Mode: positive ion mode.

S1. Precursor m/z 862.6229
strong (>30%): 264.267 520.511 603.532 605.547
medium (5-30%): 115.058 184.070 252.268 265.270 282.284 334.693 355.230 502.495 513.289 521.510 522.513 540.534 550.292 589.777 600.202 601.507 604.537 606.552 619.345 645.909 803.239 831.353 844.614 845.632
Ion C46H88NO13+, likely [M+H]+ of C46H87NO13; structure open. Class: Sphingolipids. RT 6.6 min.
Peaks: 252.268 C17H34N+; 264.267 C18H34N+; 355.230 C16H35O8+; 502.495 C34H64NO+; 513.289 C23H45O12+; 520.511 C34H66NO2+; 540.534 C34H70NO3+; 601.507 C35H69O7+; 603.532 C39H71O4+; 605.547 C39H73O4+; 844.614 C46H86NO12+ (loss of H2O)

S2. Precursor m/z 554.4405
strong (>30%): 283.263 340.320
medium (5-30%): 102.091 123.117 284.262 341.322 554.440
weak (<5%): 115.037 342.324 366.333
The ion is C32H60NO6+. Class: Fatty Acyls. RT 8.7 min.
Peaks: 102.091 C5H12NO+; 123.117 C9H15+; 283.263 C18H35O2+; 340.320 C21H42NO2+; 366.333 C23H44NO2+; 554.440 precursor

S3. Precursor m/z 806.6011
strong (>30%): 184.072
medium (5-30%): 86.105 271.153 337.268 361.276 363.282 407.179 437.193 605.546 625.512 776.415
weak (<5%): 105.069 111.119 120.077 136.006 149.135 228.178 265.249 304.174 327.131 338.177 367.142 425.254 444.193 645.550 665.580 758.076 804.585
The ion is best explained as C47H85NO7P+. RT 6.7 min.
Peaks: 105.069 C8H9+; 338.177 C21H24NO3+

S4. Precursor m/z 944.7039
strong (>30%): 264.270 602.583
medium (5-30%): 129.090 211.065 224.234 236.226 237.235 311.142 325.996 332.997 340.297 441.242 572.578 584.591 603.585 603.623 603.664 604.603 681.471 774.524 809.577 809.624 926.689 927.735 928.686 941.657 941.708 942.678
[M+H]+ of Hex2Cer 40:2;O2, C52H97NO13. RT 11.7 min.
Peaks: 129.090 C7H13O2+; 264.270 C18H34N+; 311.142 C23H19O+; 325.996 C8H8NO13+; 340.297 C24H38N+; 441.242 C30H33O3+; 572.578 C39H74NO+; 584.591 C37H78NO3+; 602.583 C40H76NO2+; 604.603 C40H78NO2+; 681.471 C35H69O12+; 809.624 C51H85O7+; 926.689 C52H96NO12+ (loss of H2O)

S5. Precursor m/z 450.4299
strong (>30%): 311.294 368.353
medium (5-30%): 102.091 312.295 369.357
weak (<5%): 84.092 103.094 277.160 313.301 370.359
The ion is C29H56NO2+. RT 9.8 min.
Peaks: 102.091 C5H12NO+; 311.294 C20H39O2+; 368.353 C23H46NO2+ (loss of C6H10)

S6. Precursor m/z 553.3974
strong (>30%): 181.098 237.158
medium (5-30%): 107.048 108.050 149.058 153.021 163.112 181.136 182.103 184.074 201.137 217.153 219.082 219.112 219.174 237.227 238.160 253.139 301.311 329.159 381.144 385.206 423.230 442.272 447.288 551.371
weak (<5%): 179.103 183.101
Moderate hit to Antioxidant 1024, CC(C)(C)c1cc(CCC(=O)NNC(=O)CCc2cc(C(C)(C)C)c(O)c(C(C)(C)C)c2)cc(C(C)(C)C)c1O; C34H52N2O4 as [M+H]+. The formula is firmer than the structure. RT 7.9 min.
Peaks: 107.048 C7H7O+; 149.058 C9H9O2+; 163.112 C11H15O+; 181.098 C9H13N2O2+; 219.174 C15H23O+; 237.158 C13H21N2O2+

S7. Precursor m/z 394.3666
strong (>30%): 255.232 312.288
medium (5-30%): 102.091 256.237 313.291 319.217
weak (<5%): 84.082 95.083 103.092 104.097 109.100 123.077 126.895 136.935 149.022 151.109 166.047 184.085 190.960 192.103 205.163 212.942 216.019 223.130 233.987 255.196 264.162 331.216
The ion is C25H48NO2+. RT 7.8 min.
Peaks: 84.082 C5H10N+; 102.091 C5H12NO+; 255.232 C16H31O2+; 312.288 C19H38NO2+ (loss of C6H10)

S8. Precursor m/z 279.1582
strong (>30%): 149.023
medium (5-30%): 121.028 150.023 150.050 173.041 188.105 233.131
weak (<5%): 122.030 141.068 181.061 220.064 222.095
Ion C16H23O4+, likely [M+H]+ of C16H22O4; structure open. Class: Benzene and substituted derivatives. RT 7.4 min.
Structure candidates for C16H22O4 [M+H]+, most likely first: Dibutyl phthalate, CCCCOC(=O)c1ccccc1C(=O)OCCCC 0.30; Diisobutyl phthalate, CC(C)COC(=O)c1ccccc1C(=O)OCC(C)C 0.08; Butyl isobutyl phthalate, CCCCOC(=O)c1ccccc1C(=O)OCC(C)C 0.03; Octyl hydrogen phthalate, CCCCCCCCOC(=O)c1ccccc1C(=O)O 0.03; other 0.56
Peaks: 121.028 C7H5O2+; 141.068 C11H9+; 149.023 C8H5O3+

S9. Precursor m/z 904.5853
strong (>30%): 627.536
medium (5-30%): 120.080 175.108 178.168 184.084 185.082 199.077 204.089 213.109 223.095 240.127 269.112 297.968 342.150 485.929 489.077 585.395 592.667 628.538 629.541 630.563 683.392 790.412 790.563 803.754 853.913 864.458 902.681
Tentative composition C47H87NO13P+. This ion alone may not settle the call. RT 6.3 min.
Peaks: 185.082 C9H13O4+; 223.095 C12H15O4+; 269.112 C10H22O6P+; 342.150 C23H20NO2+; 627.536 C41H71O4+

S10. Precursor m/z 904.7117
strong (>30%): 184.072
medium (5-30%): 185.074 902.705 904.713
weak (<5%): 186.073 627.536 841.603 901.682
Ion C54H99NO7P+, likely [M+H]+ of C54H98NO7P; structure open. Class: Glycerophospholipids. RT 10.0 min.

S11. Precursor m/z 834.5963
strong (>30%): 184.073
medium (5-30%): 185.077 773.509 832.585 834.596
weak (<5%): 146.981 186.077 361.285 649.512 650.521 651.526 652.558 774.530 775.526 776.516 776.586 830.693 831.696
[M+H]+ of PC 40:6, C48H84NO8P. RT 9.9 min.
Peaks: 776.586 C46H83NO6P+ (loss of C2H2O2); 834.596 precursor

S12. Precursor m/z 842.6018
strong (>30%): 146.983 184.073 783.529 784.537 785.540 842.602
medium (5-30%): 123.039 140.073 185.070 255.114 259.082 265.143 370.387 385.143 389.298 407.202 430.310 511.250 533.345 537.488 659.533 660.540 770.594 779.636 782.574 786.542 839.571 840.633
The ion is C48H86NNaO7P+. Class: Glycerophospholipids. This ion alone may not settle the call. RT 11.9 min.
Peaks: 146.983 C4H4O4P+; 782.574 C46H82NNaO5P+ (loss of C2H4O2); 783.529 C45H77NaO7P+ (loss of C3H9N); 785.540 C45H79NaO7P+ (loss of C3H7N); 842.602 precursor

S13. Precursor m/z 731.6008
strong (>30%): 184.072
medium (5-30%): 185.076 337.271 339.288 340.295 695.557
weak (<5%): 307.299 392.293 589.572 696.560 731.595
SM 36:1;O2, C41H83N2O6P, [M+H]+; sphingomyelin by its class-specific fragments. RT 6.8 min.
Peaks: 339.288 C21H39O3+

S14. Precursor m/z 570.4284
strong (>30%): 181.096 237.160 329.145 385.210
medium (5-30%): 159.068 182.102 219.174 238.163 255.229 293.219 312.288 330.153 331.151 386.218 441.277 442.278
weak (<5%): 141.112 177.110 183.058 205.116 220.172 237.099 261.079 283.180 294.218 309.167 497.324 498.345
Tentative composition C34H56N3O4+. This ion alone may not settle the call. RT 7.9 min.
Peaks: 181.096 C9H13N2O2+; 219.174 C15H23O+; 237.160 C13H21N2O2+; 293.219 C17H29N2O2+; 312.288 C19H38NO2+; 385.210 C22H29N2O4+; 441.277 C26H37N2O4+

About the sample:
Species: Homo sapiens
Acquired on: maXis
This injection: method: Bruker maXis Impact II, C18 reversed-phase LC-MS/MS; material: sputum; extract: ethyl acetate and methanol; clinical group: cystic fibrosis
Project: Longitudinal CF Sputum Samples
Keywords: Cystic Fibrosis
MassIVE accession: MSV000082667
